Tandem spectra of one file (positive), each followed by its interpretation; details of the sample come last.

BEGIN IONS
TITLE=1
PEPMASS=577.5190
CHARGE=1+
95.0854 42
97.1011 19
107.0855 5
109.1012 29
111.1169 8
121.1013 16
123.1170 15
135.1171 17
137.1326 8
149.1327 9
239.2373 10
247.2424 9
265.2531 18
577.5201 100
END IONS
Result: The ion is C37H69O4+. Likely class: Glycerolipids. Estimated probability 1.00. Retention time: 23.7 min.
Peak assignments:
- 577.5201 C37H69O4+ precursor
- 265.2531 C18H33O+
- 247.2424 C18H31+
- 239.2373 C16H31O+
- 149.1327 C11H17+
- 137.1326 C10H17+
- 135.1171 C10H15+
- 123.1170 C9H15+
- 121.1013 C9H13+
- 111.1169 C8H15+
- 109.1012 C8H13+
- 107.0855 C8H11+
- 97.1011 C7H13+
- 95.0854 C7H11+

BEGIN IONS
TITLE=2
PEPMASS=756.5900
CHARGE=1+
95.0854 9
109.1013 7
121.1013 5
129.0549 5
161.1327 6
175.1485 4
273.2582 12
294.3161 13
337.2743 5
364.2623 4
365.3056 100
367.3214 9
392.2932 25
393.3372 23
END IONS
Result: The ion is C43H83NO7P+. Likely class: Glycerophospholipids. Estimated probability 1.00. Retention time: 23.7 min.
Peak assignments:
- 393.3372 C25H45O3+
- 392.2932 C20H43NO4P+
- 367.3214 C23H43O3+
- 365.3056 C23H41O3+
- 337.2743 C21H37O3+
- 294.3161 C20H40N+
- 273.2582 C20H33+
- 161.1327 C12H17+
- 129.0549 C6H9O3+
- 121.1013 C9H13+
- 109.1013 C8H13+
- 95.0854 C7H11+

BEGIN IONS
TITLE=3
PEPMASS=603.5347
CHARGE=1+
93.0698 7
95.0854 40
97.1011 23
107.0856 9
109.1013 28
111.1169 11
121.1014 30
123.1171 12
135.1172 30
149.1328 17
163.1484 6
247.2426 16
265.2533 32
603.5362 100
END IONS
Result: The ion is C39H71O4+. Likely class: Glycerolipids. Estimated probability 1.00. Retention time: 23.7 min.
Peak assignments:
- 603.5362 C39H71O4+ precursor
- 265.2533 C18H33O+
- 247.2426 C18H31+
- 163.1484 C12H19+
- 149.1328 C11H17+
- 135.1172 C10H15+
- 123.1171 C9H15+
- 121.1014 C9H13+
- 111.1169 C8H15+
- 109.1013 C8H13+
- 107.0856 C8H11+
- 97.1011 C7H13+
- 95.0854 C7H11+
- 93.0698 C7H9+

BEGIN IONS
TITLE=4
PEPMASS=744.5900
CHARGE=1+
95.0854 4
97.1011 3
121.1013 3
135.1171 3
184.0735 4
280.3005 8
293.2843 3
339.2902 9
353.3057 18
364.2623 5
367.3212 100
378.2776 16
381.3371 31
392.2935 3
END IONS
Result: Ion C42H83NO7P+, likely [M+H]+ of C42H82NO7P; structure open. Likely class: Glycerophospholipids. Estimated probability 1.00. Retention time: 23.7 min.
Peak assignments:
- 381.3371 C24H45O3+
- 378.2776 C19H41NO4P+
- 367.3212 C23H43O3+
- 364.2623 C18H39NO4P+
- 353.3057 C22H41O3+
- 339.2902 C21H39O3+
- 280.3005 C19H38N+

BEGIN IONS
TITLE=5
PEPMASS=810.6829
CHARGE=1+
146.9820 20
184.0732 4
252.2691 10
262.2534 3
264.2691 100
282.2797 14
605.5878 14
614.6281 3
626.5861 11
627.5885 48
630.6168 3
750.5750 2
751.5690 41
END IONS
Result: Level 3: HexCer 18:1;O2/24:1 | C48H91NO8 | [M+H]+. Double-bond positions are not determined. Retention time: 23.8 min.
Peak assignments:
- 605.5878 C40H77O3+
- 282.2797 C18H36NO+
- 264.2691 C18H34N+
- 252.2691 C17H34N+

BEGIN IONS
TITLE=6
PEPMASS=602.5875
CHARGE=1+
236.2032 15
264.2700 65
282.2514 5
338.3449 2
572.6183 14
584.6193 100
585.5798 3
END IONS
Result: ceramide; Cer 18:1;O2/22:1; C40H77NO3; [M+H-H2O]+. Retention time: 23.8 min.
Peak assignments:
- 264.2700 C18H34N+

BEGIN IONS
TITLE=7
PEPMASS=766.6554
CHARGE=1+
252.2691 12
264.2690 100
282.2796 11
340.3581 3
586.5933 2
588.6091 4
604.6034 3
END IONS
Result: Ion C46H88NO7+, likely [M+H-H2O]+ of C46H89NO8; structure open. Likely class: Sphingolipids. Estimated probability 0.99. Retention time: 23.8 min.
Peak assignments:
- 588.6091 C40H78NO+ loss of C6H10O6
- 282.2796 C18H36NO+
- 264.2690 C18H34N+
- 252.2691 C17H34N+

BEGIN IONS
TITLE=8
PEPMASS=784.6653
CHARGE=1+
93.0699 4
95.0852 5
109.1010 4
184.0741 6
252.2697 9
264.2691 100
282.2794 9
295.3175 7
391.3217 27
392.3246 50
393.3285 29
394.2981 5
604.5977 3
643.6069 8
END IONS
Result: HexCer 18:1;O2/22:0, C46H89NO8, [M+H]+; hexosylceramide by its class-specific fragments. Retention time: 23.8 min.
Peak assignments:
- 391.3217 C25H43O3+
- 282.2794 C18H36NO+
- 264.2691 C18H34N+
- 252.2697 C17H34N+
- 95.0852 C7H11+
- 93.0699 C7H9+

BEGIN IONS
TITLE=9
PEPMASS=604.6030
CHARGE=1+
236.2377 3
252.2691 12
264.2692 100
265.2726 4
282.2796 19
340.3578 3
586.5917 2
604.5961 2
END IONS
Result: Lipid: Cer 18:1;O2/22:0 (C40H79NO3, [M+H-H2O]+). Retention time: 23.9 min.
Peak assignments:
- 282.2796 C18H36NO+
- 264.2692 C18H34N+
- 252.2691 C17H34N+

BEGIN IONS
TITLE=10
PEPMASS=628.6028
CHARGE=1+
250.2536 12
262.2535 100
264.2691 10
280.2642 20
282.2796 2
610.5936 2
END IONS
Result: The ion is C42H78NO2+. Estimated probability 1.00. Retention time: 23.9 min.
Peak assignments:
- 280.2642 C18H34NO+
- 264.2691 C18H34N+
- 262.2535 C18H32N+
- 250.2536 C17H32N+

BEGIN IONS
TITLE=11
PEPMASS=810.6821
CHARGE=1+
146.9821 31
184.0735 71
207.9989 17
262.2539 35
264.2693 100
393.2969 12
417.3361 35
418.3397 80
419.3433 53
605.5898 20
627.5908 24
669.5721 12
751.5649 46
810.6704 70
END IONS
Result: HexCer 42:2;O2, C48H91NO8, [M+H]+; hexosylceramide by its class-specific fragments. Retention time: 23.9 min.
Peak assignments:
- 627.5908 C39H79O5+ loss of C9H13NO3
- 605.5898 C40H77O3+
- 417.3361 C27H45O3+
- 264.2693 C18H34N+
- 262.2539 C18H32N+

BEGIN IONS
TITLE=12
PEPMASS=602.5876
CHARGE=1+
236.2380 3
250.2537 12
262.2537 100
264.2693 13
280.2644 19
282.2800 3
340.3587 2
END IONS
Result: The ion is C40H76NO2+. Likely class: Fatty Acyls. Estimated probability 1.00. Retention time: 24.0 min.
Peak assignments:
- 280.2644 C18H34NO+
- 264.2693 C18H34N+
- 262.2537 C18H32N+
- 250.2537 C17H32N+

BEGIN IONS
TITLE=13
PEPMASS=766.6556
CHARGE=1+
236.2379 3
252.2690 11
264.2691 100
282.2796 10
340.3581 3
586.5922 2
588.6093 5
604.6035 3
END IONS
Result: Ion C46H88NO7+, likely [M+H-H2O]+ of C46H89NO8; structure open. Likely class: Sphingolipids. Estimated probability 0.99. Retention time: 24.0 min.
Peak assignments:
- 588.6093 C40H78NO+ loss of C6H10O6
- 282.2796 C18H36NO+
- 264.2691 C18H34N+
- 252.2690 C17H34N+

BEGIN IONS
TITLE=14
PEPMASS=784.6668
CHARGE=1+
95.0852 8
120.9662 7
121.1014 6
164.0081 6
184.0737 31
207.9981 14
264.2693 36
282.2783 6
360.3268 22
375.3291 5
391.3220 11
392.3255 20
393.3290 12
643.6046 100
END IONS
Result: Head-group and chain ions give hexosylceramide: HexCer 18:1;O2/22:0, C46H89NO8, [M+H]+. Retention time: 24.0 min.
Peak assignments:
- 643.6046 C43H79O3+ loss of C3H11NO5
- 391.3220 C25H43O3+
- 360.3268 C24H42NO+
- 264.2693 C18H34N+
- 121.1014 C9H13+
- 95.0852 C7H11+

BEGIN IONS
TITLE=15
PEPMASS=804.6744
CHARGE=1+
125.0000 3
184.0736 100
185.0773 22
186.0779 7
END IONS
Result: Unknown. Retention time: 24.3 min.

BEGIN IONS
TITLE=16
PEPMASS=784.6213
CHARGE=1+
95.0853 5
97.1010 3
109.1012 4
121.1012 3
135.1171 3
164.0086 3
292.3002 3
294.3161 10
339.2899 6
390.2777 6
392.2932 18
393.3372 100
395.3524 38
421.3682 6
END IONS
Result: Ion C45H87NO7P+, likely [M+H]+ of C45H86NO7P; structure open. Likely class: Glycerophospholipids. Estimated probability 0.98. Retention time: 24.3 min.
Peak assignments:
- 421.3682 C27H49O3+
- 395.3524 C25H47O3+
- 393.3372 C25H45O3+
- 392.2932 C20H43NO4P+
- 390.2777 C20H41NO4P+
- 339.2899 C21H39O3+
- 294.3161 C20H40N+
- 109.1012 C8H13+
- 95.0853 C7H11+

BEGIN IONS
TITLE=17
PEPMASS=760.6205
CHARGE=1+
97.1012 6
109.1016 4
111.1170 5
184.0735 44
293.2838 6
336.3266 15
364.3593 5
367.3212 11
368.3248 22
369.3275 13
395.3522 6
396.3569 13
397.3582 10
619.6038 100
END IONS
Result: The ion is C43H87NO7P+. Likely class: Glycerophospholipids. Estimated probability 0.98. Retention time: 24.4 min.
Peak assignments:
- 619.6038 C41H79O3+ loss of C2H8NO4P
- 395.3522 C25H47O3+
- 367.3212 C23H43O3+
- 336.3266 C22H42NO+
- 293.2838 C20H37O+
- 184.0735 C5H15NO4P+
- 111.1170 C8H15+
- 109.1016 C8H13+
- 97.1012 C7H13+

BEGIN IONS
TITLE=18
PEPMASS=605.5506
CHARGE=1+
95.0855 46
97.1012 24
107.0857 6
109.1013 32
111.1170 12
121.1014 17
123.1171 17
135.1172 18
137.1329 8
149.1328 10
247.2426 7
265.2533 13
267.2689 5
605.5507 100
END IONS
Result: The ion is C39H73O4+. Likely class: Glycerolipids. Estimated probability 0.96. Retention time: 24.5 min.
Peak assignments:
- 605.5507 C39H73O4+ precursor
- 267.2689 C18H35O+
- 265.2533 C18H33O+
- 247.2426 C18H31+
- 149.1328 C11H17+
- 137.1329 C10H17+
- 135.1172 C10H15+
- 123.1171 C9H15+
- 121.1014 C9H13+
- 111.1170 C8H15+
- 109.1013 C8H13+
- 107.0857 C8H11+
- 97.1012 C7H13+
- 95.0855 C7H11+

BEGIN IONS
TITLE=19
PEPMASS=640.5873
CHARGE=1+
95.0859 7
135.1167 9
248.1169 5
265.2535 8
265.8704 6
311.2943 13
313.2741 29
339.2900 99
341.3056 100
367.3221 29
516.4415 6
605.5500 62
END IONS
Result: diacylglycerol; DG 18:0_18:1; C39H74O5; [M+NH4]+. Retention time: 24.5 min.
Peak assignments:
- 605.5500 C39H73O4+ loss of H2O + NH3
- 367.3221 C23H43O3+
- 341.3056 C21H41O3+
- 339.2900 C21H39O3+
- 313.2741 C19H37O3+
- 311.2943 C20H39O2+
- 265.2535 C18H33O+
- 135.1167 C10H15+
- 95.0859 C7H11+

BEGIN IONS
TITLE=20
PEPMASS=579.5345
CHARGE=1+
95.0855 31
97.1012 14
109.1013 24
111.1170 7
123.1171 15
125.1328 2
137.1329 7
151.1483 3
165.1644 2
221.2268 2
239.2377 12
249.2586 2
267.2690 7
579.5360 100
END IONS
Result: The ion is C37H71O4+. Likely class: Glycerolipids. Estimated probability 1.00. Retention time: 24.6 min.
Peak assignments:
- 579.5360 C37H71O4+ precursor
- 267.2690 C18H35O+
- 249.2586 C18H33+
- 239.2377 C16H31O+
- 221.2268 C16H29+
- 165.1644 C12H21+
- 151.1483 C11H19+
- 137.1329 C10H17+
- 125.1328 C9H17+
- 123.1171 C9H15+
- 111.1170 C8H15+
- 109.1013 C8H13+
- 97.1012 C7H13+
- 95.0855 C7H11+

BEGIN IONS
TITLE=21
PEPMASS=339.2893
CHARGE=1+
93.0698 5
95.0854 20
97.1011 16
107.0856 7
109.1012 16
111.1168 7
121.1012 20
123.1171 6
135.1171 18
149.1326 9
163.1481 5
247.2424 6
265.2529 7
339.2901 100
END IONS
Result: The ion is C21H39O3+. Estimated probability 1.00. May be an in-source fragment of scan 19. Retention time: 24.6 min.
Peak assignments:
- 339.2901 C21H39O3+ precursor
- 265.2529 C18H33O+ loss of C3H6O2
- 247.2424 C18H31+ loss of C3H8O3
- 163.1481 C12H19+ loss of C9H20O3
- 149.1326 C11H17+ loss of C10H22O3
- 135.1171 C10H15+
- 123.1171 C9H15+
- 121.1012 C9H13+
- 111.1168 C8H15+
- 109.1012 C8H13+
- 107.0856 C8H11+
- 97.1011 C7H13+
- 95.0854 C7H11+
- 93.0698 C7H9+

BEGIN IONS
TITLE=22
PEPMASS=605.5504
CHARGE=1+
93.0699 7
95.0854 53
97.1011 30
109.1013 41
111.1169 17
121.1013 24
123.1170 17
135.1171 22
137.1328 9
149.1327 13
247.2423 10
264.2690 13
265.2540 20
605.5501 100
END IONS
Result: Ion C39H73O4+, likely [M+H-H2O]+ of C39H74O5; structure open. Likely class: Glycerolipids. Estimated probability 0.94. Retention time: 24.6 min.
Peak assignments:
- 605.5501 C39H73O4+ precursor
- 247.2423 C18H31+
- 149.1327 C11H17+
- 137.1328 C10H17+
- 135.1171 C10H15+
- 123.1170 C9H15+
- 121.1013 C9H13+
- 111.1169 C8H15+
- 109.1013 C8H13+
- 97.1011 C7H13+
- 95.0854 C7H11+
- 93.0699 C7H9+

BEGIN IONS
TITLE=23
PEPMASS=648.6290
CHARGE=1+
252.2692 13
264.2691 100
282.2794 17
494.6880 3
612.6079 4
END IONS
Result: Level 3: Cer 18:1;O2/24:1 | C42H81NO3 | [M+H]+. Retention time: 24.7 min.
Peak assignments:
- 282.2794 C18H36NO+
- 264.2691 C18H34N+
- 252.2692 C17H34N+

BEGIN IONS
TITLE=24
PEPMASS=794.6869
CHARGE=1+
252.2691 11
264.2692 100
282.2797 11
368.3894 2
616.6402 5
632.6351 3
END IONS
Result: Ion C48H92NO7+, likely [M+H-H2O]+ of C48H93NO8; structure open. Likely class: Sphingolipids. Estimated probability 0.99. Retention time: 24.9 min.
Peak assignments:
- 616.6402 C42H82NO+ loss of C6H10O6
- 282.2797 C18H36NO+
- 264.2692 C18H34N+
- 252.2691 C17H34N+

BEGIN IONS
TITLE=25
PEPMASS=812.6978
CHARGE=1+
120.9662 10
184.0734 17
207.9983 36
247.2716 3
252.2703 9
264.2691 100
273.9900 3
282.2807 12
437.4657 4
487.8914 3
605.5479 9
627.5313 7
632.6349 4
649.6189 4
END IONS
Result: Lipid: HexCer 18:1;O2/24:0 (C48H93NO8, [M+H]+). Retention time: 24.9 min.
Peak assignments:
- 264.2691 C18H34N+

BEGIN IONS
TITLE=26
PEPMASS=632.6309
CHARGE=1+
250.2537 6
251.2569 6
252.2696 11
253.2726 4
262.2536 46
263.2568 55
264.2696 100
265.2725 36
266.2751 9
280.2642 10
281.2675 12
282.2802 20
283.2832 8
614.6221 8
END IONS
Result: Fragments are those of a ceramide. Mass fits Cer 42:1;O2, C42H83NO3, as [M+H-H2O]+. Retention time: 24.9 min.
Peak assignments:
- 614.6221 C42H80NO+ loss of H2O
- 282.2802 C18H36NO+
- 280.2642 C18H34NO+
- 264.2696 C18H34N+
- 262.2536 C18H32N+
- 252.2696 C17H34N+
- 250.2537 C17H32N+

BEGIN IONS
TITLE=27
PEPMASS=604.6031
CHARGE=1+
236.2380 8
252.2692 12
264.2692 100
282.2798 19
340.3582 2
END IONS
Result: [M+H-H2O]+ of Cer 18:1;O2/22:0, C40H79NO3 (rule-based lipid annotation). Retention time: 24.9 min.
Peak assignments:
- 282.2798 C18H36NO+
- 264.2692 C18H34N+
- 252.2692 C17H34N+
- 236.2380 C16H30N+

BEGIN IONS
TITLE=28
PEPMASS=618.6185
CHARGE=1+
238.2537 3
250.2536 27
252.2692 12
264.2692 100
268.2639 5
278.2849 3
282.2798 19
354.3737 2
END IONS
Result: Head-group and chain ions give ceramide: Cer 18:1;O2/23:0, C41H81NO3, [M+H-H2O]+. Retention time: 25.2 min.
Peak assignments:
- 282.2798 C18H36NO+
- 268.2639 C17H34NO+
- 264.2692 C18H34N+
- 252.2692 C17H34N+
- 250.2536 C17H32N+

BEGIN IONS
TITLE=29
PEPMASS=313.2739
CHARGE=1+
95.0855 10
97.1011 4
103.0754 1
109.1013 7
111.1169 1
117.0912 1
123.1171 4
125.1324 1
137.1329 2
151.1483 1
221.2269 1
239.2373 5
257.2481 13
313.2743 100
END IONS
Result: The ion is C19H37O3+. Likely class: Glycerolipids. Estimated probability 1.00. Retention time: 25.4 min.
Peak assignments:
- 313.2743 C19H37O3+ precursor
- 257.2481 C16H33O2+ loss of C3H4O
- 239.2373 C16H31O+ loss of C3H6O2
- 221.2269 C16H29+ loss of C3H8O3
- 151.1483 C11H19+ loss of C8H18O3
- 137.1329 C10H17+ loss of C9H20O3
- 125.1324 C9H17+ loss of C10H20O3
- 123.1171 C9H15+ loss of C10H22O3
- 117.0912 C6H13O2+ loss of C13H24O
- 111.1169 C8H15+
- 109.1013 C8H13+
- 103.0754 C5H11O2+
- 97.1011 C7H13+
- 95.0855 C7H11+

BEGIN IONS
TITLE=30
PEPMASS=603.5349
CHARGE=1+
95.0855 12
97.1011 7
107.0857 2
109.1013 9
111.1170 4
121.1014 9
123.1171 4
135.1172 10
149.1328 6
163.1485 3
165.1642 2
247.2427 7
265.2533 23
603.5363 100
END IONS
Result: The ion is C39H71O4+. Likely class: Glycerolipids. Estimated probability 1.00. Retention time: 25.4 min.
Peak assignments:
- 603.5363 C39H71O4+ precursor
- 265.2533 C18H33O+
- 247.2427 C18H31+
- 165.1642 C12H21+
- 163.1485 C12H19+
- 149.1328 C11H17+
- 135.1172 C10H15+
- 123.1171 C9H15+
- 121.1014 C9H13+
- 111.1170 C8H15+
- 109.1013 C8H13+
- 107.0857 C8H11+
- 97.1011 C7H13+
- 95.0855 C7H11+

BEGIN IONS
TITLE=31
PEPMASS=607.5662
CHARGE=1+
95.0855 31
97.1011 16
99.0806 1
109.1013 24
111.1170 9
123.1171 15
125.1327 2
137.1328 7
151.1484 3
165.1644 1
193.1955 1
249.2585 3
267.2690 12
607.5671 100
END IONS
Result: The ion is C39H75O4+. Likely class: Glycerolipids. Estimated probability 1.00. Retention time: 25.4 min.
Peak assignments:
- 607.5671 C39H75O4+ precursor
- 267.2690 C18H35O+
- 249.2585 C18H33+
- 193.1955 C14H25+
- 151.1484 C11H19+
- 137.1328 C10H17+
- 125.1327 C9H17+
- 123.1171 C9H15+
- 111.1170 C8H15+
- 109.1013 C8H13+
- 97.1011 C7H13+
- 95.0855 C7H11+

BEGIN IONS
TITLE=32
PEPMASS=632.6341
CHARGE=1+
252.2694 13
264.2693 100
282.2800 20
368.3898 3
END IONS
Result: Cer 18:1;O2/24:0, C42H83NO3, [M+H-H2O]+; ceramide by its class-specific fragments. Retention time: 25.5 min.
Peak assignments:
- 282.2800 C18H36NO+
- 264.2693 C18H34N+
- 252.2694 C17H34N+

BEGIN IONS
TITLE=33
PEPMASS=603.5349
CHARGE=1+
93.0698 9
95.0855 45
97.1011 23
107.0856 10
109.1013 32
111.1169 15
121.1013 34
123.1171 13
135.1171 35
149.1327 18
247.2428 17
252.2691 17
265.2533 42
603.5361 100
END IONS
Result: Ion C39H71O4+, likely [M+H-H2O]+ of C39H72O5; structure open. Likely class: Glycerolipids. Estimated probability 0.96. Retention time: 25.6 min.
Peak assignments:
- 603.5361 C39H71O4+ precursor
- 265.2533 C18H33O+
- 247.2428 C18H31+
- 149.1327 C11H17+
- 135.1171 C10H15+
- 123.1171 C9H15+
- 121.1013 C9H13+
- 111.1169 C8H15+
- 109.1013 C8H13+
- 107.0856 C8H11+
- 97.1011 C7H13+
- 95.0855 C7H11+
- 93.0698 C7H9+

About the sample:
Organism: Homo sapiens
Instrument: LTQ Orbitrap Velos
Sample metadata: strain: HEK293T cell line; material: cultured cells (lipid extract); method: positive ion mode lipidomics, LC-MS/MS; genotype: ZIKV NS4B expression
Data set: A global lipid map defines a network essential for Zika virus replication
Keywords: lipidomics, Zika virus
